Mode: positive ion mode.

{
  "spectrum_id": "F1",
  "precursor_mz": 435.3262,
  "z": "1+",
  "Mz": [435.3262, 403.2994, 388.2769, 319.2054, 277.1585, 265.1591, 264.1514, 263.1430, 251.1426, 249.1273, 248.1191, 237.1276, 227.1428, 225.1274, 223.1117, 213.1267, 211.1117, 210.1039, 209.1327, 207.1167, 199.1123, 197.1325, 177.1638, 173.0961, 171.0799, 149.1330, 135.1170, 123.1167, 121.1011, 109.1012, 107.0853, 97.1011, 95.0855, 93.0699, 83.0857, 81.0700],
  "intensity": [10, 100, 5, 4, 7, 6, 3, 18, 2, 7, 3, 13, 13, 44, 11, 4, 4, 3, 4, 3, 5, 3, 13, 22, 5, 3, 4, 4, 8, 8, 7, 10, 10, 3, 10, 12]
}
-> Tentative composition C30H43O2+. Retention 765 s.
Assigned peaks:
  81.0700 C6H9+
  83.0857 C6H11+
  95.0855 C7H11+
  97.1011 C7H13+
  107.0853 C8H11+
  109.1012 C8H13+
  135.1170 C10H15+
  171.0799 C12H11O+
  173.0961 C12H13O+
  177.1638 C13H21+
  199.1123 C14H15O+
  213.1267 C15H17O+
  223.1117 C16H15O+
  225.1274 C16H17O+
  227.1428 C16H19O+
  237.1276 C17H17O+
  249.1273 C18H17O+
  263.1430 C19H19O+
  265.1591 C19H21O+
  277.1585 C20H21O+
  319.2054 C23H27O+
  403.2994 C29H39O+
  435.3262 C30H43O2+ (precursor)

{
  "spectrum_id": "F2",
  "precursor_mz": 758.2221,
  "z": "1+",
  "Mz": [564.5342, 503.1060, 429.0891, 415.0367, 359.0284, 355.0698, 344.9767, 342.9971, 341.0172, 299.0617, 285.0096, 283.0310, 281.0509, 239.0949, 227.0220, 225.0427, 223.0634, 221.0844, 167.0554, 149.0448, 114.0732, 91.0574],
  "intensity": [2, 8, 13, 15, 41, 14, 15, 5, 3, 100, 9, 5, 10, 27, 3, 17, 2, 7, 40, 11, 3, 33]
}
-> Unassigned. Retention 772 s.

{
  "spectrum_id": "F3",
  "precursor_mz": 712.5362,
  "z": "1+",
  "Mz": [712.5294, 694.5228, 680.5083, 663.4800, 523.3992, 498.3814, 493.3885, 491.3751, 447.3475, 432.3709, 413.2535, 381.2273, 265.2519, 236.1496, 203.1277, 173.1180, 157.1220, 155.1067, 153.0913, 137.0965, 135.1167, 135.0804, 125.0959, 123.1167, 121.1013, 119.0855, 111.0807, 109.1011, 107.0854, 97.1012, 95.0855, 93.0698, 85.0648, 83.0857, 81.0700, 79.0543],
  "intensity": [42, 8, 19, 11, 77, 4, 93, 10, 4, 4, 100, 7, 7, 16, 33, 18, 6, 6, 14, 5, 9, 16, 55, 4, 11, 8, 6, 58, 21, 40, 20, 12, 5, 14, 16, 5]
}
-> Best formula C40H73NO9 as [M+H]+; not identified further. Retention 774 s.
Assigned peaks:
  79.0543 C6H7+
  81.0700 C6H9+
  83.0857 C6H11+
  85.0648 C5H9O+
  93.0698 C7H9+
  95.0855 C7H11+
  97.1012 C7H13+
  107.0854 C8H11+
  109.1011 C8H13+
  111.0807 C7H11O+
  119.0855 C9H11+
  123.1167 C9H15+
  125.0959 C8H13O+
  135.0804 C9H11O+
  135.1167 C10H15+
  137.0965 C9H13O+
  153.0913 C9H13O2+
  155.1067 C9H15O2+
  157.1220 C9H17O2+
  173.1180 C9H17O3+
  203.1277 C10H19O4+
  236.1496 C10H22NO5+
  265.2519 C18H33O+
  381.2273 C21H33O6+
  413.2535 C22H37O7+
  493.3885 C30H53O5+
  523.3992 C31H55O6+
  680.5083 C39H70NO8+
  694.5228 C40H72NO8+
  712.5294 C40H74NO9+ (precursor)

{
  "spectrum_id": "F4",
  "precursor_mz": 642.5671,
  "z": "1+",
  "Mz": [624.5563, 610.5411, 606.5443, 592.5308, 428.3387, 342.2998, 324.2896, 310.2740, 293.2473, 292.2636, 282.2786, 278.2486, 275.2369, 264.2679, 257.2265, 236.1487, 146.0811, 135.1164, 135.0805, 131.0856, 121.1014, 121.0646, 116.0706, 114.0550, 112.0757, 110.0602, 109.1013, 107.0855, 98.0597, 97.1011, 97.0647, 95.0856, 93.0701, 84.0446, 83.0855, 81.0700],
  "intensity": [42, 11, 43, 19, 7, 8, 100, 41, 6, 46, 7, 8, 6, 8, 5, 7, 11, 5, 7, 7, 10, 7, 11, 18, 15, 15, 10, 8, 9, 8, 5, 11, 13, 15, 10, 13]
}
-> Likely formula C38H75NO6 ([M+H]+, ion C38H76NO6+). Retention 774 s.
Assigned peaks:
  81.0700 C6H9+
  83.0855 C6H11+
  84.0446 C4H6NO+
  93.0701 C7H9+
  95.0856 C7H11+
  97.0647 C6H9O+
  97.1011 C7H13+
  98.0597 C5H8NO+
  107.0855 C8H11+
  109.1013 C8H13+
  110.0602 C6H8NO+
  112.0757 C6H10NO+
  114.0550 C5H8NO2+
  116.0706 C5H10NO2+
  121.0646 C8H9O+
  131.0856 C10H11+
  135.0805 C9H11O+
  135.1164 C10H15+
  146.0811 C6H12NO3+
  236.1487 C10H22NO5+
  257.2265 C19H29+
  264.2679 C18H34N+
  275.2369 C19H31O+
  278.2486 C18H32NO+
  282.2786 C18H36NO+
  292.2636 C19H34NO+
  293.2473 C19H33O2+
  310.2740 C19H36NO2+
  324.2896 C20H38NO2+
  342.2998 C20H40NO3+
  592.5308 C37H70NO4+
  606.5443 C38H72NO4+
  610.5411 C37H72NO5+
  624.5563 C38H74NO5+

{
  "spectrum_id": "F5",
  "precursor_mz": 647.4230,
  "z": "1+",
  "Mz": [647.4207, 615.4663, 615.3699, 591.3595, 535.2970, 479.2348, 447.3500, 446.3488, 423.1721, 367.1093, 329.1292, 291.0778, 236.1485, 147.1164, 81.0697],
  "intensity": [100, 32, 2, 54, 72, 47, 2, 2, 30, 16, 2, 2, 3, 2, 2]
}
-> No annotation. Retention 776 s.

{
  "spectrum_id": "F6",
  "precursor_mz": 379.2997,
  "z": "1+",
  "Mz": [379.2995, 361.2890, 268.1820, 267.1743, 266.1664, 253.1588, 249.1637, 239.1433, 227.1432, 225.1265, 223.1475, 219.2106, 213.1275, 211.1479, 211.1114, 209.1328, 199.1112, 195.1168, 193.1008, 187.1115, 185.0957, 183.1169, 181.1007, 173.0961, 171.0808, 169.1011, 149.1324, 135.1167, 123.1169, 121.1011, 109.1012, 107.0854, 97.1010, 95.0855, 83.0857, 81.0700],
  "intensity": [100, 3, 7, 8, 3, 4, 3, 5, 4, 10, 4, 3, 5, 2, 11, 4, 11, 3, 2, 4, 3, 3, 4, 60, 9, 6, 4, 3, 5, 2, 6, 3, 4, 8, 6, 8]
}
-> Composition C27H39O+; not identified further. Likely class: Steroids and steroid derivatives. Retention 778 s.
Assigned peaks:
  81.0700 C6H9+
  83.0857 C6H11+
  95.0855 C7H11+
  97.1010 C7H13+
  107.0854 C8H11+
  109.1012 C8H13+
  123.1169 C9H15+
  135.1167 C10H15+
  149.1324 C11H17+
  169.1011 C13H13+
  171.0808 C12H11O+
  173.0961 C12H13O+
  181.1007 C14H13+
  183.1169 C14H15+
  185.0957 C13H13O+
  187.1115 C13H15O+
  193.1008 C15H13+
  195.1168 C15H15+
  199.1112 C14H15O+
  209.1328 C16H17+
  211.1114 C15H15O+
  211.1479 C16H19+
  213.1275 C15H17O+
  219.2106 C16H27+
  223.1475 C17H19+
  225.1265 C16H17O+
  227.1432 C16H19O+
  239.1433 C17H19O+
  249.1637 C19H21+
  253.1588 C18H21O+
  267.1743 C19H23O+
  268.1820 C19H24O+•
  361.2890 C27H37+
  379.2995 C27H39O+ (precursor)

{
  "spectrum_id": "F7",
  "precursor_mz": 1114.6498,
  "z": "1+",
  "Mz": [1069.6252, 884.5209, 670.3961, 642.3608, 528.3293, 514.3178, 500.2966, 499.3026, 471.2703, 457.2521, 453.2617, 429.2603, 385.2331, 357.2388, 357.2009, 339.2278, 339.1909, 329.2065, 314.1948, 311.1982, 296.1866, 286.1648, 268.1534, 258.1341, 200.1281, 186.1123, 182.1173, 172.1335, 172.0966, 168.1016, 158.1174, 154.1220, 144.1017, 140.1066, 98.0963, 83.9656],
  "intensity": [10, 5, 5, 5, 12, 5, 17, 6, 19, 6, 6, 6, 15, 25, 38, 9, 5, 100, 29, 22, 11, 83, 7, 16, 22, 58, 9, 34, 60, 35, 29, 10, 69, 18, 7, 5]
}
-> Likely formula C53H88N6O18 ([M+NH4]+, ion C53H92N7O18+). Retention 779 s.
Assigned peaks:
  98.0963 C6H12N+
  140.1066 C8H14NO+
  144.1017 C7H14NO2+
  154.1220 C9H16NO+
  158.1174 C8H16NO2+
  168.1016 C9H14NO2+
  172.0966 C8H14NO3+
  172.1335 C9H18NO2+
  182.1173 C10H16NO2+
  186.1123 C9H16NO3+
  200.1281 C10H18NO3+
  268.1534 C14H22NO4+
  286.1648 C14H24NO5+
  311.1982 C17H23N6+
  314.1948 C14H26N4O4+•
  329.2065 C16H29N2O5+
  339.1909 C17H27N2O5+
  339.2278 C18H31N2O4+
  385.2331 C19H33N2O6+
  453.2617 C24H33N6O3+
  457.2521 C34H33O+
  1069.6252 C52H89N6O17+

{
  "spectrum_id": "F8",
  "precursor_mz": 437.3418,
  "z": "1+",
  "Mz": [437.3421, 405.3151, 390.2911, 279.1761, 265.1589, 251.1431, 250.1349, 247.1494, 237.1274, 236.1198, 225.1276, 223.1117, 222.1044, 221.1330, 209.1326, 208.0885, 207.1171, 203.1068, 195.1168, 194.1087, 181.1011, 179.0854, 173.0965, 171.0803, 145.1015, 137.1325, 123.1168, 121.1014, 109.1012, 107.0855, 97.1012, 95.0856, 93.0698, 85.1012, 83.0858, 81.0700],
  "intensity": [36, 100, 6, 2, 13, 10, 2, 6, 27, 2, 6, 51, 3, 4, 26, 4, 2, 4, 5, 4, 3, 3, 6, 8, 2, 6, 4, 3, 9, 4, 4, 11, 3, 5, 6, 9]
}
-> Tentative composition C30H45O2+. Retention 781 s.
Assigned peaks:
  81.0700 C6H9+
  83.0858 C6H11+
  85.1012 C6H13+
  95.0856 C7H11+
  109.1012 C8H13+
  137.1325 C10H17+
  171.0803 C12H11O+
  173.0965 C12H13O+
  195.1168 C15H15+
  203.1068 C13H15O2+
  209.1326 C16H17+
  221.1330 C17H17+
  223.1117 C16H15O+
  225.1276 C16H17O+
  237.1274 C17H17O+
  251.1431 C18H19O+
  265.1589 C19H21O+
  405.3151 C29H41O+
  437.3421 C30H45O2+ (precursor)

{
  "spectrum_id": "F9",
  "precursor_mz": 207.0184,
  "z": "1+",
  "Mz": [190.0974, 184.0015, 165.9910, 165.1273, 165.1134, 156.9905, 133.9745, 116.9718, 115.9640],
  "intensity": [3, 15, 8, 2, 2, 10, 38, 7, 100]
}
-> Not annotated. Retention 787 s.

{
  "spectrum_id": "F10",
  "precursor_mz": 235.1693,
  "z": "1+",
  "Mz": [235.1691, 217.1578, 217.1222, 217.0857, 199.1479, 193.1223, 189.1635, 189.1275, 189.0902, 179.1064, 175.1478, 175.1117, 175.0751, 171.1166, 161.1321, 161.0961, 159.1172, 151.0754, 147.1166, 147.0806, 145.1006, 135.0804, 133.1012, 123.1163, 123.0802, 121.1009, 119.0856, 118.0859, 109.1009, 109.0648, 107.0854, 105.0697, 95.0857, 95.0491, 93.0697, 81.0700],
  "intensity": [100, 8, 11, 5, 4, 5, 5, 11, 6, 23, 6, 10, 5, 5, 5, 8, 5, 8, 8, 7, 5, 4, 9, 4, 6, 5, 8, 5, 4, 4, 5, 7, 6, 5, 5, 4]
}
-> Composition C15H23O2+; not identified further. Retention 840 s.
Chance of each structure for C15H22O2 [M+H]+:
  Polygodial, CC1(C)CCCC2(C)C(C=O)C(C=O)=CCC12, p=0.16
  none of these, p=0.84
Assigned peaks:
  81.0700 C6H9+
  93.0697 C7H9+
  95.0491 C6H7O+
  95.0857 C7H11+
  105.0697 C8H9+
  107.0854 C8H11+
  109.0648 C7H9O+
  109.1009 C8H13+
  119.0856 C9H11+
  123.1163 C9H15+
  135.0804 C9H11O+
  147.0806 C10H11O+
  147.1166 C11H15+
  151.0754 C9H11O2+
  159.1172 C12H15+
  161.0961 C11H13O+
  161.1321 C12H17+
  171.1166 C13H15+
  175.1117 C12H15O+
  175.1478 C13H19+
  179.1064 C11H15O2+
  189.1275 C13H17O+
  189.1635 C14H21+
  193.1223 C12H17O2+
  199.1479 C15H19+
  217.1578 C15H21O+
  235.1691 C15H23O2+ (precursor)

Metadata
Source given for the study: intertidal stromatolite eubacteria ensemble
Mass spectrometer: Q Exactive
Preparation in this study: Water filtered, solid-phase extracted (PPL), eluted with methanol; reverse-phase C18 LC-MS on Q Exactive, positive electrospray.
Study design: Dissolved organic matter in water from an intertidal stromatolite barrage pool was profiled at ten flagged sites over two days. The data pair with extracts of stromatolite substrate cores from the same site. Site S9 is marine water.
Sample metadata: site: S7; setting: stromatolite barrage pool; method: C18 reverse phase, positive ESI, Q Exactive; material: pool water (dissolved organic matter)
Dataset: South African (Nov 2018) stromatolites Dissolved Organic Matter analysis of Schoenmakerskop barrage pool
